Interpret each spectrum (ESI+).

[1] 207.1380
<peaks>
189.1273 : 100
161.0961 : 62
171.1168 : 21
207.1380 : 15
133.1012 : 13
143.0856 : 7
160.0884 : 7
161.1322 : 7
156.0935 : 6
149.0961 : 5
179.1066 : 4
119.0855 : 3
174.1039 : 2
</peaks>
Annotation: The ion is C13H19O2+. Confidence 1.00. Retention time: 489 s.
Fragment ions: 143.0856: C11H11+ (C2H8O2 lost); 149.0961: C10H13O+ (C3H6O lost); 161.0961: C11H13O+ (C2H6O lost); 161.1322: C12H17+ (CH2O2 lost); 171.1168: C13H15+ (2 H2O lost); 189.1273: C13H17O+ (H2O lost); 207.1380: C13H19O2+ precursor

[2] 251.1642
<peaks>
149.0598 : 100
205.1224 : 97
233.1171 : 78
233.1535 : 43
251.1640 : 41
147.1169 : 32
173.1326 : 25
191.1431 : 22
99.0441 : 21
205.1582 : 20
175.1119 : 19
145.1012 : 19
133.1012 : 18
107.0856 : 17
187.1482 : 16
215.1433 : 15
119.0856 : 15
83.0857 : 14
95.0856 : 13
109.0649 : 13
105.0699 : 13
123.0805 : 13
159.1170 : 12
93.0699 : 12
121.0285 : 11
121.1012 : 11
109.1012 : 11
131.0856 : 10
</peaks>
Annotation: Ion C15H23O3+, likely [M+H]+ of C15H22O3; structure open. Confidence 0.94. Retention time: 489 s.
Fragment ions: 83.0857: C6H11+ (C9H12O3 lost); 93.0699: C7H9+ (C8H14O3 lost); 95.0856: C7H11+ (C8H12O3 lost); 99.0441: C5H7O2+ (C10H16O lost); 105.0699: C8H9+ (C7H14O3 lost); 107.0856: C8H11+ (C7H12O3 lost); 109.0649: C7H9O+ (C8H14O2 lost); 109.1012: C8H13+ (C7H10O3 lost); 119.0856: C9H11+ (C6H12O3 lost); 121.0285: C7H5O2+ (C8H18O lost); 131.0856: C10H11+ (C5H12O3 lost); 145.1012: C11H13+ (C4H10O3 lost); 147.1169: C11H15+ (C4H8O3 lost); 149.0598: C9H9O2+ (C6H14O lost); 159.1170: C12H15+ (C3H8O3 lost); 173.1326: C13H17+ (C2H6O3 lost); 175.1119: C12H15O+ (C3H8O2 lost); 187.1482: C14H19+ (CH2O2 + H2O lost); 191.1431: C13H19O+ (C2H4O2 lost); 205.1224: C13H17O2+ (C2H6O lost); 205.1582: C14H21O+ (CH2O2 lost); 215.1433: C15H19O+ (2 H2O lost); 233.1535: C15H21O2+ (H2O lost); 251.1640: C15H23O3+ precursor

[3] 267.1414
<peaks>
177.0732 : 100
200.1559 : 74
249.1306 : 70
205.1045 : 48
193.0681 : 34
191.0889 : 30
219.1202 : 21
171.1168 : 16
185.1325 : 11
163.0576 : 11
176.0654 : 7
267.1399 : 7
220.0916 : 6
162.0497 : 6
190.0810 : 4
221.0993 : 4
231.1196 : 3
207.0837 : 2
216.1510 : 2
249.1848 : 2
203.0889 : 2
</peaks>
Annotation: The ion is C15H23O2S+. Confidence 0.97. Retention time: 490 s.
Fragment ions: 163.0576: C10H11S+ (C5H12O2 lost); 171.1168: C13H15+ (C2H8O2S lost); 177.0732: C11H13S+ (C4H10O2 lost); 185.1325: C14H17+ (CH6O2S lost); 191.0889: C12H15S+ (C3H8O2 lost); 193.0681: C11H13OS+ (C4H10O lost); 200.1559: C15H20+•; 205.1045: C13H17S+ (C2H6O2 lost); 219.1202: C14H19S+ (CH4O2 lost); 249.1306: C15H21OS+ (H2O lost); 267.1399: C15H23O2S+ precursor

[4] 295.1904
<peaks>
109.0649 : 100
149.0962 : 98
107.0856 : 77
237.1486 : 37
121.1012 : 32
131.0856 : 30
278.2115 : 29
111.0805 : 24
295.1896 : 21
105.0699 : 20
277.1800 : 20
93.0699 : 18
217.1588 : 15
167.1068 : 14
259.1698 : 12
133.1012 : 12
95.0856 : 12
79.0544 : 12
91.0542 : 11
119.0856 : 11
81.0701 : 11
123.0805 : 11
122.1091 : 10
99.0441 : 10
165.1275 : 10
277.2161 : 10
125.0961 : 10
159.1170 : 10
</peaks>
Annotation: The ion is C17H27O4+. Confidence 1.00. Retention time: 491 s.
Fragment ions: 79.0544: C6H7+; 81.0701: C6H9+; 91.0542: C7H7+; 93.0699: C7H9+; 95.0856: C7H11+; 99.0441: C5H7O2+ (C12H20O2 lost); 105.0699: C8H9+ (C9H18O4 lost); 107.0856: C8H11+ (C9H16O4 lost); 109.0649: C7H9O+ (C10H18O3 lost); 111.0805: C7H11O+ (C10H16O3 lost); 119.0856: C9H11+ (C8H16O4 lost); 125.0961: C8H13O+ (C9H14O3 lost); 131.0856: C10H11+ (C7H16O4 lost); 149.0962: C10H13O+ (C7H14O3 lost); 159.1170: C12H15+ (C5H12O4 lost); 165.1275: C11H17O+ (C6H10O3 lost); 167.1068: C10H15O2+ (C7H12O2 lost); 217.1588: C15H21O+ (C2H6O3 lost); 237.1486: C14H21O3+ (C3H6O lost); 259.1698: C17H23O2+ (2 H2O lost); 277.1800: C17H25O3+ (H2O lost); 295.1896: C17H27O4+ precursor

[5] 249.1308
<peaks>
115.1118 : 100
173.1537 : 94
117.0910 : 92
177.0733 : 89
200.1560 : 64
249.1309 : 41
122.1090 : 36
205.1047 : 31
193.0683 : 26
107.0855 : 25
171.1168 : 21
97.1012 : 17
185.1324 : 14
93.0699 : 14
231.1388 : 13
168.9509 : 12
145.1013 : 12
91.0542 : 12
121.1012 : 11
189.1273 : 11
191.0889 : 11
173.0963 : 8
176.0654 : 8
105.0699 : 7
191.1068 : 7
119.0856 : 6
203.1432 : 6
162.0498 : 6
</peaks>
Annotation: The ion is C15H21OS+. This ion alone may not settle the call. Confidence 0.93. Retention time: 492 s.
Fragment ions: 91.0542: C7H7+ (C8H14OS lost); 93.0699: C7H9+ (C8H12OS lost); 97.1012: C7H13+ (C8H8OS lost); 105.0699: C8H9+ (C7H12OS lost); 107.0855: C8H11+ (C7H10OS lost); 115.1118: C7H15O+ (C8H6S lost); 119.0856: C9H11+ (C6H10OS lost); 145.1013: C11H13+ (C4H8OS lost); 171.1168: C13H15+ (C2H6OS lost); 173.0963: C12H13O+ (C3H8S lost); 177.0733: C11H13S+ (C4H8O lost); 185.1324: C14H17+ (CH4OS lost); 189.1273: C13H17O+ (C2H4S lost); 191.0889: C12H15S+ (C3H6O lost); 193.0683: C11H13OS+ (C4H8 lost); 200.1560: C15H20+•; 203.1432: C14H19O+ (CH2S lost); 205.1047: C13H17S+ (C2H4O lost); 249.1309: C15H21OS+ precursor

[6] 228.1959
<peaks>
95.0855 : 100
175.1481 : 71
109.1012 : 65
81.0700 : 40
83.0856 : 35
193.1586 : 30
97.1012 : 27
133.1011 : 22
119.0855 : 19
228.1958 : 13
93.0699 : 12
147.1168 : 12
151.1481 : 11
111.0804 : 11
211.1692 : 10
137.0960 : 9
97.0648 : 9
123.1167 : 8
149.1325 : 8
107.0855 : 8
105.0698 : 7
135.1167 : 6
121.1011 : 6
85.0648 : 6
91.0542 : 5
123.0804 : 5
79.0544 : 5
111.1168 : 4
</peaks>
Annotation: The ion is C13H26NO2+. Likely class: Fatty Acyls. Confidence 1.00. Retention time: 493 s.
Fragment ions: 79.0544: C6H7+ (C7H19NO2 lost); 81.0700: C6H9+ (C7H17NO2 lost); 83.0856: C6H11+ (C7H15NO2 lost); 85.0648: C5H9O+ (C8H17NO lost); 91.0542: C7H7+ (C6H19NO2 lost); 93.0699: C7H9+ (C6H17NO2 lost); 95.0855: C7H11+ (C6H15NO2 lost); 97.0648: C6H9O+ (C7H17NO lost); 97.1012: C7H13+ (C6H13NO2 lost); 105.0698: C8H9+ (C5H17NO2 lost); 107.0855: C8H11+ (C5H15NO2 lost); 109.1012: C8H13+ (C5H13NO2 lost); 111.0804: C7H11O+ (C6H15NO lost); 111.1168: C8H15+ (C5H11NO2 lost); 119.0855: C9H11+ (C4H15NO2 lost); 123.1167: C9H15+ (C4H11NO2 lost); 135.1167: C10H15+ (C3H11NO2 lost); 147.1168: C11H15+ (C2H11NO2 lost); 149.1325: C11H17+ (C2H9NO2 lost); 151.1481: C11H19+ (C2H7NO2 lost); 175.1481: C13H19+ (2 H2O + NH3 lost); 193.1586: C13H21O+ (H2O + NH3 lost); 211.1692: C13H23O2+ (NH3 lost); 228.1958: C13H26NO2+ precursor

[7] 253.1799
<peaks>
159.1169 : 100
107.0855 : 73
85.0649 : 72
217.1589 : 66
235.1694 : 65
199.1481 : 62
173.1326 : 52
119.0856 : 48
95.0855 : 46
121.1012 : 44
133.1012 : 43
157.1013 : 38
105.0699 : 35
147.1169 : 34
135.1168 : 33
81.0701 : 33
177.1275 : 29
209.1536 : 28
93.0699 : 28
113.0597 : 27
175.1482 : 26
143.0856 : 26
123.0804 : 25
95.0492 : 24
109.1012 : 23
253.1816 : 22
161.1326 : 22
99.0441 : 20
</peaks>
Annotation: The ion is C15H25O3+. Confidence 1.00. Retention time: 493 s.
Fragment ions: 81.0701: C6H9+ (C9H16O3 lost); 85.0649: C5H9O+ (C10H16O2 lost); 93.0699: C7H9+ (C8H16O3 lost); 95.0492: C6H7O+ (C9H18O2 lost); 95.0855: C7H11+ (C8H14O3 lost); 99.0441: C5H7O2+ (C10H18O lost); 105.0699: C8H9+ (C7H16O3 lost); 107.0855: C8H11+ (C7H14O3 lost); 109.1012: C8H13+ (C7H12O3 lost); 113.0597: C6H9O2+ (C9H16O lost); 119.0856: C9H11+ (C6H14O3 lost); 135.1168: C10H15+ (C5H10O3 lost); 147.1169: C11H15+ (C4H10O3 lost); 157.1013: C12H13+ (C3H12O3 lost); 159.1169: C12H15+ (C3H10O3 lost); 161.1326: C12H17+ (C3H8O3 lost); 173.1326: C13H17+ (C2H8O3 lost); 175.1482: C13H19+ (C2H6O3 lost); 177.1275: C12H17O+ (C3H8O2 lost); 199.1481: C15H19+ (3 H2O lost); 209.1536: C13H21O2+ (C2H4O lost); 217.1589: C15H21O+ (2 H2O lost); 235.1694: C15H23O2+ (H2O lost); 253.1816: C15H25O3+ precursor

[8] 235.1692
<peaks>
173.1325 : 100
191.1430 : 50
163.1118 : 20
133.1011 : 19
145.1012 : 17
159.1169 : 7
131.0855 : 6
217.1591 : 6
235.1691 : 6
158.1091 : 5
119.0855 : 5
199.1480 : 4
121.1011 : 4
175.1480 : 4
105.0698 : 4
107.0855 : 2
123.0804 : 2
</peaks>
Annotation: The ion is C15H23O2+. Confidence 1.00. Retention time: 493 s.
Fragment ions: 119.0855: C9H11+ (C6H12O2 lost); 131.0855: C10H11+ (C5H12O2 lost); 145.1012: C11H13+ (C4H10O2 lost); 159.1169: C12H15+ (C3H8O2 lost); 163.1118: C11H15O+ (C4H8O lost); 173.1325: C13H17+ (C2H6O2 lost); 191.1430: C13H19O+ (C2H4O lost); 199.1480: C15H19+ (2 H2O lost); 217.1591: C15H21O+ (H2O lost); 235.1691: C15H23O2+ precursor

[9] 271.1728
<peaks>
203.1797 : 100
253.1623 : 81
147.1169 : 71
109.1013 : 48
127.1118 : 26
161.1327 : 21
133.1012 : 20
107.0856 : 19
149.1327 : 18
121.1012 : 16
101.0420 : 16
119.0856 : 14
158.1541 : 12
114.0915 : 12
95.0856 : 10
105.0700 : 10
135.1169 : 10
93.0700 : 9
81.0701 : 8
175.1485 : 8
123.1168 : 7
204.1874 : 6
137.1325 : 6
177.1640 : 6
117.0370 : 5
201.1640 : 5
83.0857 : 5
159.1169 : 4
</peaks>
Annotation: The ion is C15H27O2S+. Confidence 0.91. Retention time: 494 s.
Fragment ions: 81.0701: C6H9+ (C9H18O2S lost); 83.0857: C6H11+ (C9H16O2S lost); 93.0700: C7H9+ (C8H18O2S lost); 95.0856: C7H11+ (C8H16O2S lost); 101.0420: C5H9S+ (C10H18O2 lost); 105.0700: C8H9+ (C7H18O2S lost); 107.0856: C8H11+ (C7H16O2S lost); 109.1013: C8H13+ (C7H14O2S lost); 117.0370: C5H9OS+ (C10H18O lost); 119.0856: C9H11+ (C6H16O2S lost); 123.1168: C9H15+ (C6H12O2S lost); 127.1118: C8H15O+ (C7H12OS lost); 135.1169: C10H15+ (C5H12O2S lost); 137.1325: C10H17+ (C5H10O2S lost); 147.1169: C11H15+ (C4H12O2S lost); 149.1327: C11H17+ (C4H10O2S lost); 159.1169: C12H15+ (C3H12O2S lost); 161.1327: C12H17+ (C3H10O2S lost); 175.1485: C13H19+ (C2H8O2S lost); 177.1640: C13H21+ (C2H6O2S lost); 201.1640: C15H21+ (H6O2S lost); 203.1797: C15H23+ (H4O2S lost); 253.1623: C15H25OS+ (H2O lost)

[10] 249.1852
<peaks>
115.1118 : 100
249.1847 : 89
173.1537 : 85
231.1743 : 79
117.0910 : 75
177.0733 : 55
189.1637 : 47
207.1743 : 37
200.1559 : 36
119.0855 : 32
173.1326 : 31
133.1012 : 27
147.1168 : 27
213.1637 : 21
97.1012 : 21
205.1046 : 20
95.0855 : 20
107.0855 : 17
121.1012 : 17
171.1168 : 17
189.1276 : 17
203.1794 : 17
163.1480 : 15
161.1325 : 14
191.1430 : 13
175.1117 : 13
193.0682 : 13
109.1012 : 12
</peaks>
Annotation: The ion is C16H25O2+. Confidence 0.98. Retention time: 494 s.
Fragment ions: 95.0855: C7H11+ (C9H14O2 lost); 97.1012: C7H13+ (C9H12O2 lost); 107.0855: C8H11+ (C8H14O2 lost); 109.1012: C8H13+ (C8H12O2 lost); 115.1118: C7H15O+ (C9H10O lost); 117.0910: C6H13O2+ (C10H12 lost); 119.0855: C9H11+ (C7H14O2 lost); 147.1168: C11H15+ (C5H10O2 lost); 161.1325: C12H17+ (C4H8O2 lost); 163.1480: C12H19+ (C4H6O2 lost); 171.1168: C13H15+ (C3H10O2 lost); 173.1326: C13H17+ (C3H8O2 lost); 173.1537: C10H21O2+ (C6H4 lost); 175.1117: C12H15O+ (C4H10O lost); 189.1276: C13H17O+ (C3H8O lost); 189.1637: C14H21+ (C2H4O2 lost); 191.1430: C13H19O+ (C3H6O lost); 200.1559: C15H20+•; 203.1794: C15H23+ (CH2O2 lost); 207.1743: C14H23O+ (C2H2O lost); 213.1637: C16H21+ (2 H2O lost); 231.1743: C16H23O+ (H2O lost); 249.1847: C16H25O2+ precursor

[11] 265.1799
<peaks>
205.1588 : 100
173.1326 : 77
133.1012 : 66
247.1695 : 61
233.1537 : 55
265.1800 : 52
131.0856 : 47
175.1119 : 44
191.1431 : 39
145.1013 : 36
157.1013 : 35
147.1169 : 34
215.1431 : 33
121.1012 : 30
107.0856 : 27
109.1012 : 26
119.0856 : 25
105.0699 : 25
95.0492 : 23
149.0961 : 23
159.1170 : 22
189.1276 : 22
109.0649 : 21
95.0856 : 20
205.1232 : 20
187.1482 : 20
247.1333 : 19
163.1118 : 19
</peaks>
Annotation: The ion is C16H25O3+. Confidence 1.00. Retention time: 497 s.
Fragment ions: 95.0492: C6H7O+ (C10H18O2 lost); 95.0856: C7H11+ (C9H14O3 lost); 105.0699: C8H9+ (C8H16O3 lost); 107.0856: C8H11+ (C8H14O3 lost); 109.0649: C7H9O+ (C9H16O2 lost); 109.1012: C8H13+ (C8H12O3 lost); 119.0856: C9H11+ (C7H14O3 lost); 131.0856: C10H11+ (C6H14O3 lost); 145.1013: C11H13+ (C5H12O3 lost); 147.1169: C11H15+ (C5H10O3 lost); 149.0961: C10H13O+ (C6H12O2 lost); 159.1170: C12H15+ (C4H10O3 lost); 163.1118: C11H15O+ (C5H10O2 lost); 173.1326: C13H17+ (C3H8O3 lost); 175.1119: C12H15O+ (C4H10O2 lost); 187.1482: C14H19+ (C2H6O3 lost); 189.1276: C13H17O+ (C3H8O2 lost); 191.1431: C13H19O+ (C3H6O2 lost); 205.1232: C13H17O2+ (C3H8O lost); 205.1588: C14H21O+ (C2H4O2 lost); 215.1431: C15H19O+ (CH6O2 lost); 233.1537: C15H21O2+ (CH4O lost); 247.1695: C16H23O2+ (H2O lost); 265.1800: C16H25O3+ precursor

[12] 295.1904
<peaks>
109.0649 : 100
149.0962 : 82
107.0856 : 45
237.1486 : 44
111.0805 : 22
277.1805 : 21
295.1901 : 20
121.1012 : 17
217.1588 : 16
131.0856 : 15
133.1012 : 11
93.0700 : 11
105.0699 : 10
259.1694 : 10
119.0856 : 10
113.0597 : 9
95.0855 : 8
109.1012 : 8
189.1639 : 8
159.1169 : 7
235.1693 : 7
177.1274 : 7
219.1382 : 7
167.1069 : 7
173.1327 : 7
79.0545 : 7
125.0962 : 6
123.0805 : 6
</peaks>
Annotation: Ion C17H27O4+, likely [M+H]+ of C17H26O4; structure open. Confidence 0.72. Retention time: 498 s.
Fragment ions: 79.0545: C6H7+; 93.0700: C7H9+; 95.0855: C7H11+; 105.0699: C8H9+ (C9H18O4 lost); 107.0856: C8H11+ (C9H16O4 lost); 109.0649: C7H9O+ (C10H18O3 lost); 109.1012: C8H13+ (C9H14O4 lost); 111.0805: C7H11O+ (C10H16O3 lost); 113.0597: C6H9O2+ (C11H18O2 lost); 119.0856: C9H11+ (C8H16O4 lost); 125.0962: C8H13O+ (C9H14O3 lost); 131.0856: C10H11+ (C7H16O4 lost); 149.0962: C10H13O+ (C7H14O3 lost); 159.1169: C12H15+ (C5H12O4 lost); 167.1069: C10H15O2+ (C7H12O2 lost); 173.1327: C13H17+ (C4H10O4 lost); 177.1274: C12H17O+ (C5H10O3 lost); 189.1639: C14H21+ (C3H6O4 lost); 217.1588: C15H21O+ (C2H6O3 lost); 219.1382: C14H19O2+ (C3H8O2 lost); 235.1693: C15H23O2+ (C2H4O2 lost); 237.1486: C14H21O3+ (C3H6O lost); 259.1694: C17H23O2+ (2 H2O lost); 277.1805: C17H25O3+ (H2O lost); 295.1901: C17H27O4+ precursor

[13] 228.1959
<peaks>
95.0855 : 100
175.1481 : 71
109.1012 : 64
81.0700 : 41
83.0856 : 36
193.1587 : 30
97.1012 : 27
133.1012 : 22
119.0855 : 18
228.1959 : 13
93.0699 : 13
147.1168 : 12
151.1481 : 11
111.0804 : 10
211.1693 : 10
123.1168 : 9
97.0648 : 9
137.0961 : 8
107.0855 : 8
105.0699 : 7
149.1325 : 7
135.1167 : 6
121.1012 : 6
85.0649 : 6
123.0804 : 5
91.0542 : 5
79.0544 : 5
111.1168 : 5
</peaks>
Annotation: The ion is C13H26NO2+. Likely class: Fatty Acyls. Confidence 1.00. Retention time: 498 s.
Fragment ions: 79.0544: C6H7+ (C7H19NO2 lost); 81.0700: C6H9+ (C7H17NO2 lost); 83.0856: C6H11+ (C7H15NO2 lost); 85.0649: C5H9O+ (C8H17NO lost); 91.0542: C7H7+ (C6H19NO2 lost); 93.0699: C7H9+ (C6H17NO2 lost); 95.0855: C7H11+ (C6H15NO2 lost); 97.0648: C6H9O+ (C7H17NO lost); 97.1012: C7H13+ (C6H13NO2 lost); 105.0699: C8H9+ (C5H17NO2 lost); 107.0855: C8H11+ (C5H15NO2 lost); 109.1012: C8H13+ (C5H13NO2 lost); 111.0804: C7H11O+ (C6H15NO lost); 111.1168: C8H15+ (C5H11NO2 lost); 119.0855: C9H11+ (C4H15NO2 lost); 123.1168: C9H15+ (C4H11NO2 lost); 135.1167: C10H15+ (C3H11NO2 lost); 147.1168: C11H15+ (C2H11NO2 lost); 149.1325: C11H17+ (C2H9NO2 lost); 151.1481: C11H19+ (C2H7NO2 lost); 175.1481: C13H19+ (2 H2O + NH3 lost); 193.1587: C13H21O+ (H2O + NH3 lost); 211.1693: C13H23O2+ (NH3 lost); 228.1959: C13H26NO2+ precursor

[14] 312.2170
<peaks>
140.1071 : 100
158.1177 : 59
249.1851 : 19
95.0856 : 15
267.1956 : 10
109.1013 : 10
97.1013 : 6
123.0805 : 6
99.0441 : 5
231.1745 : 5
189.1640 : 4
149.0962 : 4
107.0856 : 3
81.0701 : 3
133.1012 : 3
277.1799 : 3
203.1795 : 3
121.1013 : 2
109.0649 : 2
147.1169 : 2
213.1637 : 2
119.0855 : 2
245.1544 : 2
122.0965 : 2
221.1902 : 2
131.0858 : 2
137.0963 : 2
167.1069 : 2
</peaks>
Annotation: The ion is C17H30NO4+. Confidence 1.00. Retention time: 499 s.
Fragment ions: 95.0856: C7H11+; 97.1013: C7H13+; 99.0441: C5H7O2+; 109.1013: C8H13+; 140.1071: C8H14NO+ (C9H16O3 lost); 158.1177: C8H16NO2+ (C9H14O2 lost); 189.1640: C14H21+ (C3H9NO4 lost); 231.1745: C16H23O+ (CH7NO3 lost); 249.1851: C16H25O2+ (CH5NO2 lost); 267.1956: C16H27O3+ (CH3NO lost)

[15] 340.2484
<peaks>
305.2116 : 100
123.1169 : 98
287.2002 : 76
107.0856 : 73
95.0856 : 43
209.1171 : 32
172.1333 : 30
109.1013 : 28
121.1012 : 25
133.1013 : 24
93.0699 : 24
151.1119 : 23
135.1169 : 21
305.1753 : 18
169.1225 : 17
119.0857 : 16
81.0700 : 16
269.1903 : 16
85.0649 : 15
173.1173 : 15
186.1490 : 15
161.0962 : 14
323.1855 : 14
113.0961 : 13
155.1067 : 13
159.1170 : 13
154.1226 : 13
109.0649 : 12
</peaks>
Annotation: The ion is C19H34NO4+. Confidence 1.00. Retention time: 499 s.
Fragment ions: 81.0700: C6H9+; 85.0649: C5H9O+; 93.0699: C7H9+; 95.0856: C7H11+; 107.0856: C8H11+; 109.0649: C7H9O+; 109.1013: C8H13+; 113.0961: C7H13O+; 119.0857: C9H11+; 123.1169: C9H15+; 135.1169: C10H15+; 151.1119: C10H15O+ (C9H19NO3 lost); 154.1226: C9H16NO+ (C10H18O3 lost); 155.1067: C9H15O2+ (C10H19NO2 lost); 159.1170: C12H15+ (C7H19NO4 lost); 161.0962: C11H13O+ (C8H21NO3 lost); 169.1225: C10H17O2+ (C9H17NO2 lost); 172.1333: C9H18NO2+ (C10H16O2 lost); 173.1173: C9H17O3+ (C10H17NO lost); 186.1490: C10H20NO2+ (C9H14O2 lost); 209.1171: C12H17O3+ (C7H17NO lost); 269.1903: C19H25O+ (H9NO3 lost); 287.2002: C19H27O2+ (2 H2O + NH3 lost); 305.2116: C19H29O3+ (H2O + NH3 lost)

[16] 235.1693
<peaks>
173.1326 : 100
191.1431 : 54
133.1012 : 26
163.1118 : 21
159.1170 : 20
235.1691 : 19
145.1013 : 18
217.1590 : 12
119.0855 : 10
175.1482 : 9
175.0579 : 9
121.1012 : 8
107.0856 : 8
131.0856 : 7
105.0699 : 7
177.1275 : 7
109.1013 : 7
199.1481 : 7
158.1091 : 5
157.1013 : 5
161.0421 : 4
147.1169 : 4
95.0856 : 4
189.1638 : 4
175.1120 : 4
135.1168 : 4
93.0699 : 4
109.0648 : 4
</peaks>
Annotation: The ion is C15H23O2+. Confidence 1.00. Retention time: 499 s.
Fragment ions: 95.0856: C7H11+ (C8H12O2 lost); 105.0699: C8H9+ (C7H14O2 lost); 107.0856: C8H11+ (C7H12O2 lost); 109.1013: C8H13+ (C7H10O2 lost); 119.0855: C9H11+ (C6H12O2 lost); 131.0856: C10H11+ (C5H12O2 lost); 145.1013: C11H13+ (C4H10O2 lost); 147.1169: C11H15+ (C4H8O2 lost); 157.1013: C12H13+ (C3H10O2 lost); 159.1170: C12H15+ (C3H8O2 lost); 163.1118: C11H15O+ (C4H8O lost); 173.1326: C13H17+ (C2H6O2 lost); 175.1482: C13H19+ (C2H4O2 lost); 177.1275: C12H17O+ (C3H6O lost); 189.1638: C14H21+ (CH2O2 lost); 191.1431: C13H19O+ (C2H4O lost); 199.1481: C15H19+ (2 H2O lost); 217.1590: C15H21O+ (H2O lost); 235.1691: C15H23O2+ precursor

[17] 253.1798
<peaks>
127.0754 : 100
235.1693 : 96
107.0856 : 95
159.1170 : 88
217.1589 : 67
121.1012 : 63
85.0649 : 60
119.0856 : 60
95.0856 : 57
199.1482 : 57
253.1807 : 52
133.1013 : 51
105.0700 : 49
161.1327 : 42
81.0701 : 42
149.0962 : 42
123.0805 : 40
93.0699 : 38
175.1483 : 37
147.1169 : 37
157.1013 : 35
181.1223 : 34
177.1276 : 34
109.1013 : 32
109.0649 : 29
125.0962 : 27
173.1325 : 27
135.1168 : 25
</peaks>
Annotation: The ion is C15H25O3+. Confidence 1.00. Retention time: 500 s.
Fragment ions: 81.0701: C6H9+ (C9H16O3 lost); 85.0649: C5H9O+ (C10H16O2 lost); 93.0699: C7H9+ (C8H16O3 lost); 95.0856: C7H11+ (C8H14O3 lost); 105.0700: C8H9+ (C7H16O3 lost); 107.0856: C8H11+ (C7H14O3 lost); 109.0649: C7H9O+ (C8H16O2 lost); 109.1013: C8H13+ (C7H12O3 lost); 119.0856: C9H11+ (C6H14O3 lost); 125.0962: C8H13O+ (C7H12O2 lost); 127.0754: C7H11O2+ (C8H14O lost); 135.1168: C10H15+ (C5H10O3 lost); 147.1169: C11H15+ (C4H10O3 lost); 149.0962: C10H13O+ (C5H12O2 lost); 157.1013: C12H13+ (C3H12O3 lost); 159.1170: C12H15+ (C3H10O3 lost); 161.1327: C12H17+ (C3H8O3 lost); 173.1325: C13H17+ (C2H8O3 lost); 175.1483: C13H19+ (C2H6O3 lost); 177.1276: C12H17O+ (C3H8O2 lost); 181.1223: C11H17O2+ (C4H8O lost); 199.1482: C15H19+ (3 H2O lost); 217.1589: C15H21O+ (2 H2O lost); 235.1693: C15H23O2+ (H2O lost); 253.1807: C15H25O3+ precursor

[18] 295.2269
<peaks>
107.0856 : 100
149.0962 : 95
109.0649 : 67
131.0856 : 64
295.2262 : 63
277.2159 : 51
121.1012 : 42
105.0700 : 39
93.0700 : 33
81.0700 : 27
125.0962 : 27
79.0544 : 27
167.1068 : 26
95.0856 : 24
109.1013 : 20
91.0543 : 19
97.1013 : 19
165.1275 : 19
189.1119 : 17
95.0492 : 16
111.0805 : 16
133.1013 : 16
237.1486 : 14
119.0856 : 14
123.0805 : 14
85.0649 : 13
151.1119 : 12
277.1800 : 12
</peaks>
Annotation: The ion is C18H31O3+. Confidence 1.00. Retention time: 500 s.
Fragment ions: 79.0544: C6H7+; 81.0700: C6H9+; 85.0649: C5H9O+; 91.0543: C7H7+; 93.0700: C7H9+; 95.0492: C6H7O+; 95.0856: C7H11+; 97.1013: C7H13+ (C11H18O3 lost); 105.0700: C8H9+ (C10H22O3 lost); 107.0856: C8H11+ (C10H20O3 lost); 109.0649: C7H9O+ (C11H22O2 lost); 109.1013: C8H13+ (C10H18O3 lost); 111.0805: C7H11O+ (C11H20O2 lost); 119.0856: C9H11+ (C9H20O3 lost); 125.0962: C8H13O+ (C10H18O2 lost); 131.0856: C10H11+ (C8H20O3 lost); 149.0962: C10H13O+ (C8H18O2 lost); 151.1119: C10H15O+ (C8H16O2 lost); 165.1275: C11H17O+ (C7H14O2 lost); 167.1068: C10H15O2+ (C8H16O lost); 237.1486: C14H21O3+ (C4H10 lost); 277.2159: C18H29O2+ (H2O lost); 295.2262: C18H31O3+ precursor

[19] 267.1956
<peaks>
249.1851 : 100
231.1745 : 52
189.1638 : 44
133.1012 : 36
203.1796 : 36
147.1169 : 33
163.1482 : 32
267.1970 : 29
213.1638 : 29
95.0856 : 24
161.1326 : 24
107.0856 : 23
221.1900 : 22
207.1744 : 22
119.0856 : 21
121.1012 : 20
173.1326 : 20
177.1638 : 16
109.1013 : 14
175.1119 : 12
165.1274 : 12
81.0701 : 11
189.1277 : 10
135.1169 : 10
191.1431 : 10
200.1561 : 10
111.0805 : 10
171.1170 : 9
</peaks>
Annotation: Ion C16H27O3+, likely [M+H]+ of C16H26O3; structure open. Confidence 0.94. Retention time: 502 s.
Fragment ions: 81.0701: C6H9+ (C10H18O3 lost); 95.0856: C7H11+ (C9H16O3 lost); 107.0856: C8H11+ (C8H16O3 lost); 109.1013: C8H13+ (C8H14O3 lost); 111.0805: C7H11O+ (C9H16O2 lost); 119.0856: C9H11+ (C7H16O3 lost); 135.1169: C10H15+ (C6H12O3 lost); 147.1169: C11H15+ (C5H12O3 lost); 161.1326: C12H17+ (C4H10O3 lost); 163.1482: C12H19+ (C4H8O3 lost); 165.1274: C11H17O+ (C5H10O2 lost); 171.1170: C13H15+ (C3H12O3 lost); 173.1326: C13H17+ (C3H10O3 lost); 177.1638: C13H21+ (C3H6O3 lost); 189.1277: C13H17O+ (C3H10O2 lost); 189.1638: C14H21+ (C2H6O3 lost); 191.1431: C13H19O+ (C3H8O2 lost); 203.1796: C15H23+ (CH2O2 + H2O lost); 207.1744: C14H23O+ (C2H4O2 lost); 213.1638: C16H21+ (3 H2O lost); 221.1900: C15H25O+ (CH2O2 lost); 231.1745: C16H23O+ (2 H2O lost); 249.1851: C16H25O2+ (H2O lost); 267.1970: C16H27O3+ precursor

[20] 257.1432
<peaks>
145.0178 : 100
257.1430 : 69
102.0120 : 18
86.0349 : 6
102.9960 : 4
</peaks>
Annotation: Ion C11H21N4OS+, likely [M+H]+ of C11H20N4OS; structure open. Confidence 0.99. Retention time: 502 s.

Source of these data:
Source given for the study: environmental samples
Mass spectrometer: Q Exactive
Study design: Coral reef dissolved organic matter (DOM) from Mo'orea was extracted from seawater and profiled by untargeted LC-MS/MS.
Method: Q Exactive LC-MS/MS, PPL extract
Setting: coral reef, Mo'orea
Material: seawater DOM (PPL extract)
Study: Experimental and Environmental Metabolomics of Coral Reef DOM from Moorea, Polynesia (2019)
